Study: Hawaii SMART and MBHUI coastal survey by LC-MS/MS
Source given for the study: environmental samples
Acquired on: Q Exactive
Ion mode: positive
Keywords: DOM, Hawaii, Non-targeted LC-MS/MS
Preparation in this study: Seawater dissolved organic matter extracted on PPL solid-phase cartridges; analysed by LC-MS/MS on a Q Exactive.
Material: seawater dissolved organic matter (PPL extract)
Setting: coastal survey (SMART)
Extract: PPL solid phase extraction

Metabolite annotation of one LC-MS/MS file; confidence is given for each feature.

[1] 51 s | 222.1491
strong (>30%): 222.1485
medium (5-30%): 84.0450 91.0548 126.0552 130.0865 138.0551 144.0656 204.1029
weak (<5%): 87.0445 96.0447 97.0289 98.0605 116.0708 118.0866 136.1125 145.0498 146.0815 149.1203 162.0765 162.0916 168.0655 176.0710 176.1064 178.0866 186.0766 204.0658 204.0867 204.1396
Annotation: The ion is C13H20NO2+. Confidence 1.00.
Fragment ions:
  84.0450: C4H6NO+ loss of C9H14O
  87.0445: C4H7O2+ loss of C9H13N
  91.0548: C7H7+ loss of C6H13NO2
  96.0447: C5H6NO+ loss of C8H14O
  97.0289: C5H5O2+ loss of C8H15N
  98.0605: C5H8NO+ loss of C8H12O
  116.0708: C5H10NO2+ loss of C8H10
  118.0866: C5H12NO2+ loss of C8H8
  126.0552: C6H8NO2+ loss of C7H12
  130.0865: C6H12NO2+ loss of C7H8
  136.1125: C9H14N+ loss of C4H6O2
  138.0551: C7H8NO2+ loss of C6H12
  162.0916: C10H12NO+ loss of C3H8O
  178.0866: C10H12NO2+ loss of C3H8
  204.1396: C13H18NO+ loss of H2O
  222.1485: precursor

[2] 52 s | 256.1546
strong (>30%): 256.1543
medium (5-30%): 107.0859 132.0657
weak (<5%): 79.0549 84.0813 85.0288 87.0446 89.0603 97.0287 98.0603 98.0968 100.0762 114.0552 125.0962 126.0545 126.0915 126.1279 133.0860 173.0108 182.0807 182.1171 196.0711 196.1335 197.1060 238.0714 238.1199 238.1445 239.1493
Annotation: The ion is C13H22NO4+. Confidence 0.98.
Fragment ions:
  79.0549: C6H7+ loss of C7H15NO4
  84.0813: C5H10N+ loss of C8H12O4
  85.0288: C4H5O2+ loss of C9H17NO2
  87.0446: C4H7O2+ loss of C9H15NO2
  89.0603: C4H9O2+ loss of C9H13NO2
  97.0287: C5H5O2+ loss of C8H17NO2
  98.0603: C5H8NO+ loss of C8H14O3
  98.0968: C6H12N+ loss of C7H10O4
  100.0762: C5H10NO+ loss of C8H12O3
  107.0859: C8H11+ loss of C5H11NO4
  114.0552: C5H8NO2+ loss of C8H14O2
  125.0962: C8H13O+ loss of C5H9NO3
  126.0545: C6H8NO2+ loss of C7H14O2
  126.0915: C7H12NO+ loss of C6H10O3
  126.1279: C8H16N+ loss of C5H6O4
  132.0657: C5H10NO3+ loss of C8H12O
  133.0860: C6H13O3+ loss of C7H9NO
  182.1171: C10H16NO2+ loss of C3H6O2
  196.1335: C11H18NO2+ loss of C2H4O2
  238.1199: C13H18O4+•
  238.1445: C13H20NO3+ loss of H2O
  256.1543: precursor

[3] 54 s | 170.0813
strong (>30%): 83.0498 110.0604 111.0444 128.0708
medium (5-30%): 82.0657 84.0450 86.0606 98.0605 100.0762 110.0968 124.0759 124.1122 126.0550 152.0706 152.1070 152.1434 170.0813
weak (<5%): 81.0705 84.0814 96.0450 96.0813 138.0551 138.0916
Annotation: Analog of 2-Acetamidophenol (CC(=O)Nc1ccccc1O); mass difference +18.0106, +H2O. That gives C8H12NO3+. The scaffold is a hypothesis.
Fragment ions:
  82.0657: C5H8N+ loss of C3H4O3
  83.0498: C5H7O+ loss of C3H5NO2
  98.0605: C5H8NO+ loss of C3H4O2
  100.0762: C5H10NO+ loss of C3H2O2
  110.0604: C6H8NO+ loss of C2H4O2
  111.0444: C6H7O2+ loss of C2H5NO
  128.0708: C6H10NO2+ loss of C2H2O
  152.0706: C8H10NO2+ loss of H2O
  170.0813: precursor

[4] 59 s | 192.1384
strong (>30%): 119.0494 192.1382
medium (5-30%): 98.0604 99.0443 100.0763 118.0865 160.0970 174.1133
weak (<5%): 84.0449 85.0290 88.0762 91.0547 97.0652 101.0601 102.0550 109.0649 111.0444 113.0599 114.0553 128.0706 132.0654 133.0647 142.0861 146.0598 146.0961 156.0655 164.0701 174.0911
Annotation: The ion is C12H18NO+. Likely class: Benzene and substituted derivatives. Confidence 1.00.
Fragment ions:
  84.0449: C4H6NO+ loss of C8H12
  98.0604: C5H8NO+ loss of C7H10
  100.0763: C5H10NO+ loss of C7H8
  119.0494: C8H7O+ loss of C4H11N
  192.1382: precursor

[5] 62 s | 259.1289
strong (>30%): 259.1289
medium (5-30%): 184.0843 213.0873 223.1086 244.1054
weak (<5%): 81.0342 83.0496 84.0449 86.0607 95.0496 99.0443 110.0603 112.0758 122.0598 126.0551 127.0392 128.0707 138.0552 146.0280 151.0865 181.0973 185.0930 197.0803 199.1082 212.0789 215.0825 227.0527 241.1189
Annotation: Likely formula C11H18N2O5 ([M+H]+, ion C11H19N2O5+). Confidence 0.93.
Fragment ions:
  81.0342: C5H5O+ loss of C6H14N2O4
  83.0496: C5H7O+ loss of C6H12N2O4
  84.0449: C4H6NO+ loss of C7H13NO4
  86.0607: C4H8NO+ loss of C7H11NO4
  95.0496: C6H7O+ loss of C5H12N2O4
  99.0443: C5H7O2+ loss of C6H12N2O3
  110.0603: C6H8NO+ loss of C5H11NO4
  112.0758: C6H10NO+ loss of C5H9NO4
  122.0598: C7H8NO+ loss of C4H11NO4
  126.0551: C6H8NO2+ loss of C5H11NO3
  127.0392: C6H7O3+ loss of C5H12N2O2
  128.0707: C6H10NO2+ loss of C5H9NO3
  138.0552: C7H8NO2+ loss of C4H11NO3
  151.0865: C8H11N2O+ loss of C3H8O4
  181.0973: C9H13N2O2+ loss of C2H6O3
  184.0843: C8H12N2O3+•
  185.0930: C8H13N2O3+ loss of C3H6O2
  199.1082: C9H15N2O3+ loss of C2H4O2
  212.0789: C9H12N2O4+•
  213.0873: C9H13N2O4+ loss of C2H6O
  223.1086: C11H15N2O3+ loss of 2 H2O
  241.1189: C11H17N2O4+ loss of H2O
  244.1054: C10H16N2O5+•
  259.1289: precursor

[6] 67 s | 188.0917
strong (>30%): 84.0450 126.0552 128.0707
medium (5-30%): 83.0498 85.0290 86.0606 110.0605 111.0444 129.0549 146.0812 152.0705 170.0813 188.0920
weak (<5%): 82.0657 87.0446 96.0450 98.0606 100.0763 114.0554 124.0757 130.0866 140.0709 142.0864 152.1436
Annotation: The ion is C8H14NO4+. Confidence 1.00.
Fragment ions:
  83.0498: C5H7O+ loss of C3H7NO3
  84.0450: C4H6NO+ loss of C4H8O3
  85.0290: C4H5O2+ loss of C4H9NO2
  86.0606: C4H8NO+ loss of C4H6O3
  110.0605: C6H8NO+ loss of C2H6O3
  111.0444: C6H7O2+ loss of C2H7NO2
  126.0552: C6H8NO2+ loss of C2H6O2
  128.0707: C6H10NO2+ loss of C2H4O2
  129.0549: C6H9O3+ loss of C2H5NO
  146.0812: C6H12NO3+ loss of C2H2O
  152.0705: C8H10NO2+ loss of 2 H2O
  170.0813: C8H12NO3+ loss of H2O
  188.0920: precursor
Candidates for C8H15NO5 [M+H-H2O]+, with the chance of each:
  34% 2-(Acetylamino)-2,6-Dideoxy-Alpha-Galactopyranose, CC(=O)NC1C(O)OC(C)C(O)C1O
  4% 3-acetamido-3,6-dideoxy-glucose, CC(=O)NC1C(O)C(C)OC(O)C1O
  62% other

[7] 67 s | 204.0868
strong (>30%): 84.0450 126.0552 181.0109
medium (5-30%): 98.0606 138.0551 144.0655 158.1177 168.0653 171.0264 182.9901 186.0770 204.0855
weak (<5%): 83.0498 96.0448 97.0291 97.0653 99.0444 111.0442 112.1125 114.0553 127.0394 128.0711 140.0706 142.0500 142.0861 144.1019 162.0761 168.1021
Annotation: The ion is C8H14NO5+. Confidence 1.00.
Fragment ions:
  84.0450: C4H6NO+ loss of C4H8O4
  96.0448: C5H6NO+ loss of C3H8O4
  98.0606: C5H8NO+ loss of C3H6O4
  99.0444: C5H7O2+ loss of C3H7NO3
  126.0552: C6H8NO2+ loss of C2H6O3
  138.0551: C7H8NO2+ loss of CH6O3
  140.0706: C7H10NO2+ loss of CH2O2 + H2O
  144.0655: C6H10NO3+ loss of C2H4O2
  168.0653: C8H10NO3+ loss of 2 H2O
  186.0770: C8H12NO4+ loss of H2O
  204.0855: precursor

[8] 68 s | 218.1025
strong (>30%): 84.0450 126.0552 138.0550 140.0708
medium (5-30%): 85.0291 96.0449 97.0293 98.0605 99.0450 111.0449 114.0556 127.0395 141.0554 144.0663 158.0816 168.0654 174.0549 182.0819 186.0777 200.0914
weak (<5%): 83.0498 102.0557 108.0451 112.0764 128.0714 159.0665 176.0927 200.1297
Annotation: The ion is C9H16NO5+. Confidence 1.00.
Fragment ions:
  83.0498: C5H7O+ loss of C4H9NO4
  84.0450: C4H6NO+ loss of C5H10O4
  85.0291: C4H5O2+ loss of C5H11NO3
  96.0449: C5H6NO+ loss of C4H10O4
  97.0293: C5H5O2+ loss of C4H11NO3
  98.0605: C5H8NO+ loss of C4H8O4
  99.0450: C5H7O2+ loss of C4H9NO3
  102.0557: C4H8NO2+ loss of C5H8O3
  108.0451: C6H6NO+ loss of C3H10O4
  111.0449: C6H7O2+ loss of C3H9NO3
  112.0764: C6H10NO+ loss of C3H6O4
  114.0556: C5H8NO2+ loss of C4H8O3
  126.0552: C6H8NO2+ loss of C3H8O3
  127.0395: C6H7O3+ loss of C3H9NO2
  128.0714: C6H10NO2+ loss of C3H6O3
  138.0550: C7H8NO2+ loss of C2H8O3
  140.0708: C7H10NO2+ loss of C2H6O3
  141.0554: C7H9O3+ loss of C2H7NO2
  144.0663: C6H10NO3+ loss of C3H6O2
  158.0816: C7H12NO3+ loss of C2H4O2
  159.0665: C7H11O4+ loss of C2H5NO
  168.0654: C8H10NO3+ loss of CH6O2
  176.0927: C7H14NO4+ loss of C2H2O
  182.0819: C9H12NO3+ loss of 2 H2O
  200.0914: C9H14NO4+ loss of H2O

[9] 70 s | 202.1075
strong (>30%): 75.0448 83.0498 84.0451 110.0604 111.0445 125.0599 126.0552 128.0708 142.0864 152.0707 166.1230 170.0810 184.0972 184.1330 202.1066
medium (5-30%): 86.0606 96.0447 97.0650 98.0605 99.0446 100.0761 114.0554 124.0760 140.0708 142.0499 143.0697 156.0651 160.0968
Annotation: The ion is C9H16NO4+. Confidence 1.00.
Fragment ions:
  75.0448: C3H7O2+ loss of C6H9NO2
  83.0498: C5H7O+ loss of C4H9NO3
  84.0451: C4H6NO+ loss of C5H10O3
  86.0606: C4H8NO+ loss of C5H8O3
  96.0447: C5H6NO+ loss of C4H10O3
  97.0650: C6H9O+ loss of C3H7NO3
  98.0605: C5H8NO+ loss of C4H8O3
  99.0446: C5H7O2+ loss of C4H9NO2
  100.0761: C5H10NO+ loss of C4H6O3
  110.0604: C6H8NO+ loss of C3H8O3
  111.0445: C6H7O2+ loss of C3H9NO2
  114.0554: C5H8NO2+ loss of C4H8O2
  124.0760: C7H10NO+ loss of C2H6O3
  125.0599: C7H9O2+ loss of C2H7NO2
  126.0552: C6H8NO2+ loss of C3H8O2
  128.0708: C6H10NO2+ loss of C3H6O2
  140.0708: C7H10NO2+ loss of C2H6O2
  142.0499: C6H8NO3+ loss of C3H8O
  142.0864: C7H12NO2+ loss of C2H4O2
  143.0697: C7H11O3+ loss of C2H5NO
  152.0707: C8H10NO2+ loss of CH6O2
  156.0651: C7H10NO3+ loss of C2H6O
  160.0968: C7H14NO3+ loss of C2H2O
  170.0810: C8H12NO3+ loss of CH4O
  184.0972: C9H14NO3+ loss of H2O
  202.1066: precursor

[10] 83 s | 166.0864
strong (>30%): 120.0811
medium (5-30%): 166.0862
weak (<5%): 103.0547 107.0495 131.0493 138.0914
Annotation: Level 2: Phenylalanine | C9H11NO2 | [M+H]+ | NC(Cc1ccccc1)C(=O)O. Class: Carboxylic acids and derivatives.
Fragment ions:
  103.0547: C8H7+ loss of CH5NO2
  107.0495: C7H7O+ loss of C2H5NO
  120.0811: C8H10N+ loss of CH2O2
  131.0493: C9H7O+ loss of H2O + NH3
  166.0862: precursor

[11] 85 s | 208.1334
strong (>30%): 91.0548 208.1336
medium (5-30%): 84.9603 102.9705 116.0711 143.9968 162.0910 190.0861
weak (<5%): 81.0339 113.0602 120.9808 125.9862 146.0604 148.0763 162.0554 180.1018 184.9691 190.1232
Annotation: The ion is C12H18NO2+. Confidence 0.99.
Fragment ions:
  91.0548: C7H7+ loss of C5H11NO2
  116.0711: C5H10NO2+ loss of C7H8
  162.0910: C10H12NO+ loss of C2H6O
  208.1336: precursor

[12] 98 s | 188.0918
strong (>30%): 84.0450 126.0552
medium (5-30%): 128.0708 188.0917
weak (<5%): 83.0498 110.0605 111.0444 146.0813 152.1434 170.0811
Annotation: The ion is C8H14NO4+. Confidence 1.00.
Fragment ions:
  84.0450: C4H6NO+ loss of C4H8O3
  111.0444: C6H7O2+ loss of C2H7NO2
  126.0552: C6H8NO2+ loss of C2H6O2
  128.0708: C6H10NO2+ loss of C2H4O2
  188.0917: precursor

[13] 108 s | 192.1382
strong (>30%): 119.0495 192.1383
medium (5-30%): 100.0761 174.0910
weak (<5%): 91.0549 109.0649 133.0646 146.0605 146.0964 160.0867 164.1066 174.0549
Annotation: The ion is C12H18NO+. Likely class: Benzene and substituted derivatives. Confidence 1.00.
Fragment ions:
  91.0549: C7H7+ loss of C5H11NO
  100.0761: C5H10NO+ loss of C7H8
  109.0649: C7H9O+ loss of C5H9N
  119.0495: C8H7O+ loss of C4H11N
  192.1383: precursor

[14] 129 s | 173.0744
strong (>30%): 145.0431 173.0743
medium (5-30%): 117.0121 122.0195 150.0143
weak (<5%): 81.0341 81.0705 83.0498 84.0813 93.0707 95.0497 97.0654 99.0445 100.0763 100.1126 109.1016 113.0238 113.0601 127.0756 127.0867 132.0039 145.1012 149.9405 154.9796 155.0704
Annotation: Likely formula C7H12N2OS ([M+H]+, ion C7H13N2OS+). Confidence 0.90.
Fragment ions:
  117.0121: C3H5N2OS+ loss of C4H8
  122.0195: C7H6S+•
  127.0867: C6H11N2O+ loss of CH2S
  145.0431: C5H9N2OS+ loss of C2H4
  173.0743: precursor

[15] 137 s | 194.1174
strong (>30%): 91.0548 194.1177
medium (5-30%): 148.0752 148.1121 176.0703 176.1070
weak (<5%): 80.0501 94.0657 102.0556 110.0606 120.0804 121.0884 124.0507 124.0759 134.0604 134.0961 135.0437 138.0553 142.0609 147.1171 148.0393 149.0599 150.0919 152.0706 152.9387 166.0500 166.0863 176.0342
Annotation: Likely formula C11H15NO2 ([M+H]+, ion C11H16NO2+). Confidence 0.83.
Fragment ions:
  80.0501: C5H6N+ loss of C6H10O2
  91.0548: C7H7+ loss of C4H9NO2
  102.0556: C4H8NO2+ loss of C7H8
  134.0961: C9H12N+ loss of C2H4O2
  148.0752: C9H10NO+ loss of C2H6O
  148.1121: C10H14N+ loss of CH2O2
  166.0863: C9H12NO2+ loss of C2H4
  176.1070: C11H14NO+ loss of H2O
  194.1177: precursor

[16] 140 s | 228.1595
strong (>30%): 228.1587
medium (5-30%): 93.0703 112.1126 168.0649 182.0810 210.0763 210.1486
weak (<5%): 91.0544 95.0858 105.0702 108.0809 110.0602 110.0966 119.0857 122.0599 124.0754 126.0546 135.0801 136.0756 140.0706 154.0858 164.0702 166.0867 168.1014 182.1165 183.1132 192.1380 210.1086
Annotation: The ion is C12H22NO3+. Confidence 0.92.
Fragment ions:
  91.0544: C7H7+ loss of C5H15NO3
  93.0703: C7H9+ loss of C5H13NO3
  95.0858: C7H11+ loss of C5H11NO3
  105.0702: C8H9+ loss of C4H13NO3
  108.0809: C7H10N+ loss of C5H12O3
  110.0602: C6H8NO+ loss of C6H14O2
  110.0966: C7H12N+ loss of C5H10O3
  112.1126: C7H14N+ loss of C5H8O3
  119.0857: C9H11+ loss of C3H11NO3
  122.0599: C7H8NO+ loss of C5H14O2
  124.0754: C7H10NO+ loss of C5H12O2
  126.0546: C6H8NO2+ loss of C6H14O
  135.0801: C9H11O+ loss of C3H11NO2
  140.0706: C7H10NO2+ loss of C5H12O
  154.0858: C8H12NO2+ loss of C4H10O
  166.0867: C9H12NO2+ loss of C3H10O
  192.1380: C12H18NO+ loss of 2 H2O
  210.1486: C12H20NO2+ loss of H2O
  228.1587: precursor

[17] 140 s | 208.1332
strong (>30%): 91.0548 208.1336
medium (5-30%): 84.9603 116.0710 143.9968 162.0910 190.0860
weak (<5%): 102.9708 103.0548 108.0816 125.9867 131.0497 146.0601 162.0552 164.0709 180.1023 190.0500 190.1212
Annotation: The ion is C12H18NO2+. Confidence 0.99.
Fragment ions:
  91.0548: C7H7+ loss of C5H11NO2
  116.0710: C5H10NO2+ loss of C7H8
  131.0497: C9H7O+ loss of C3H11NO
  146.0601: C9H8NO+ loss of C3H10O
  162.0910: C10H12NO+ loss of C2H6O
  208.1336: precursor

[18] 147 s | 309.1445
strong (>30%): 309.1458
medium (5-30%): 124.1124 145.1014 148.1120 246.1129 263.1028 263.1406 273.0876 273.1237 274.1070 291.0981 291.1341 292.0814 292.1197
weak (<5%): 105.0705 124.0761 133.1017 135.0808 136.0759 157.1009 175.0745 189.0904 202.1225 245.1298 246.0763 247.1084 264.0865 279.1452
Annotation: The ion is C15H21N2O5+. Confidence 0.99.
Fragment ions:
  105.0705: C8H9+
  124.0761: C7H10NO+ loss of C8H11NO4
  124.1124: C8H14N+ loss of C7H7NO5
  133.1017: C10H13+ loss of C5H8N2O5
  135.0808: C9H11O+ loss of C6H10N2O4
  136.0759: C8H10NO+ loss of C7H11NO4
  145.1014: C11H13+ loss of C4H8N2O5
  148.1120: C10H14N+ loss of C5H7NO5
  157.1009: C12H13+ loss of C3H8N2O5
  202.1225: C13H16NO+ loss of C2H5NO4
  245.1298: C14H17N2O2+ loss of CH2O2 + H2O
  246.0763: C13H12NO4+ loss of C2H9NO
  246.1129: C14H16NO3+ loss of CH5NO2
  247.1084: C13H15N2O3+ loss of C2H6O2
  263.1028: C13H15N2O4+ loss of C2H6O
  263.1406: C14H19N2O3+ loss of CH2O2
  264.0865: C13H14NO5+ loss of C2H7N
  273.1237: C15H17N2O3+ loss of 2 H2O
  291.1341: C15H19N2O4+ loss of H2O
  292.1197: C15H18NO5+ loss of NH3
  309.1458: precursor

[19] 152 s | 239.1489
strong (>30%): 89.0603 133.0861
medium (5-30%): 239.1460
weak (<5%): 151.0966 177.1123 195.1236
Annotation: The ion is C10H23O6+. Likely class: Organooxygen compounds. Confidence 1.00.
Fragment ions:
  89.0603: C4H9O2+ loss of C6H14O4
  133.0861: C6H13O3+ loss of C4H10O3

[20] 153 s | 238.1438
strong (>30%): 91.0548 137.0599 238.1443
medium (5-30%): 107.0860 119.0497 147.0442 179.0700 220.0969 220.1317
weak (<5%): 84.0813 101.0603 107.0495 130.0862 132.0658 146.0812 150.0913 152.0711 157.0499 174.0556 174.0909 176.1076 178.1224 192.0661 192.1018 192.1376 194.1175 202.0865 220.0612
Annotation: The ion is C13H20NO3+. Confidence 0.99.
Fragment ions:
  84.0813: C5H10N+ loss of C8H10O3
  91.0548: C7H7+ loss of C6H13NO3
  101.0603: C5H9O2+ loss of C8H11NO
  107.0495: C7H7O+ loss of C6H13NO2
  107.0860: C8H11+ loss of C5H9NO3
  119.0497: C8H7O+ loss of C5H13NO2
  130.0862: C6H12NO2+ loss of C7H8O
  132.0658: C5H10NO3+ loss of C8H10
  137.0599: C8H9O2+ loss of C5H11NO
  146.0812: C6H12NO3+ loss of C7H8
  150.0913: C9H12NO+ loss of C4H8O2
  152.0711: C8H10NO2+ loss of C5H10O
  174.0909: C11H12NO+ loss of C2H8O2
  176.1076: C11H14NO+ loss of C2H6O2
  179.0700: C10H11O3+ loss of C3H9N
  192.1018: C11H14NO2+ loss of C2H6O
  194.1175: C11H16NO2+ loss of C2H4O
  238.1443: precursor

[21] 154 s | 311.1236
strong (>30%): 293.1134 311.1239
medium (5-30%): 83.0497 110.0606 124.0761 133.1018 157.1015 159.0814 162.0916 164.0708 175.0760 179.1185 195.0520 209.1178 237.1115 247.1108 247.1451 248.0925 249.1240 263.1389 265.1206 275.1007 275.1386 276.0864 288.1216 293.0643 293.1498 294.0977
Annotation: The ion is C14H19N2O6+. Confidence 0.97.
Fragment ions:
  83.0497: C5H7O+
  110.0606: C6H8NO+
  124.0761: C7H10NO+ loss of C7H9NO5
  133.1018: C10H13+ loss of C4H6N2O6
  157.1015: C12H13+ loss of C2H6N2O6
  159.0814: C11H11O+ loss of C3H8N2O5
  162.0916: C10H12NO+ loss of C4H7NO5
  164.0708: C9H10NO2+ loss of C5H9NO4
  175.0760: C11H11O2+ loss of C3H8N2O4
  179.1185: C10H15N2O+ loss of C4H4O5
  209.1178: C12H17O3+ loss of C2H2N2O3
  248.0925: C13H14NO4+ loss of CH5NO2
  249.1240: C13H17N2O3+ loss of CH2O3
  276.0864: C14H14NO5+ loss of H2O + NH3
  293.1134: C14H17N2O5+ loss of H2O
  294.0977: C14H16NO6+ loss of NH3
  311.1239: precursor

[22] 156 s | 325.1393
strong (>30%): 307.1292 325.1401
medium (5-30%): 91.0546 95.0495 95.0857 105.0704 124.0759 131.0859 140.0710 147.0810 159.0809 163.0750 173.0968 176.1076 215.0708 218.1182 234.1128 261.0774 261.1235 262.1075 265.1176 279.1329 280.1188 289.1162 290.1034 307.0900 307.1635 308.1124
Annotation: The ion is C15H21N2O6+. Confidence 0.99.
Fragment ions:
  91.0546: C7H7+
  95.0495: C6H7O+
  95.0857: C7H11+
  105.0704: C8H9+
  124.0759: C7H10NO+
  131.0859: C10H11+ loss of C5H10N2O6
  140.0710: C7H10NO2+ loss of C8H11NO4
  147.0810: C10H11O+ loss of C5H10N2O5
  159.0809: C11H11O+ loss of C4H10N2O5
  163.0750: C10H11O2+ loss of C5H10N2O4
  173.0968: C12H13O+ loss of C3H8N2O5
  176.1076: C11H14NO+ loss of C4H7NO5
  215.0708: C13H11O3+ loss of C2H10N2O3
  218.1182: C13H16NO2+ loss of C2H5NO4
  234.1128: C13H16NO3+ loss of C2H5NO3
  261.0774: C14H13O5+ loss of CH8N2O
  261.1235: C14H17N2O3+ loss of CH2O2 + H2O
  262.1075: C14H16NO4+ loss of CH5NO2
  280.1188: C14H18NO5+ loss of CH3NO
  290.1034: C15H16NO5+ loss of H2O + NH3
  307.1292: C15H19N2O5+ loss of H2O
  325.1401: precursor
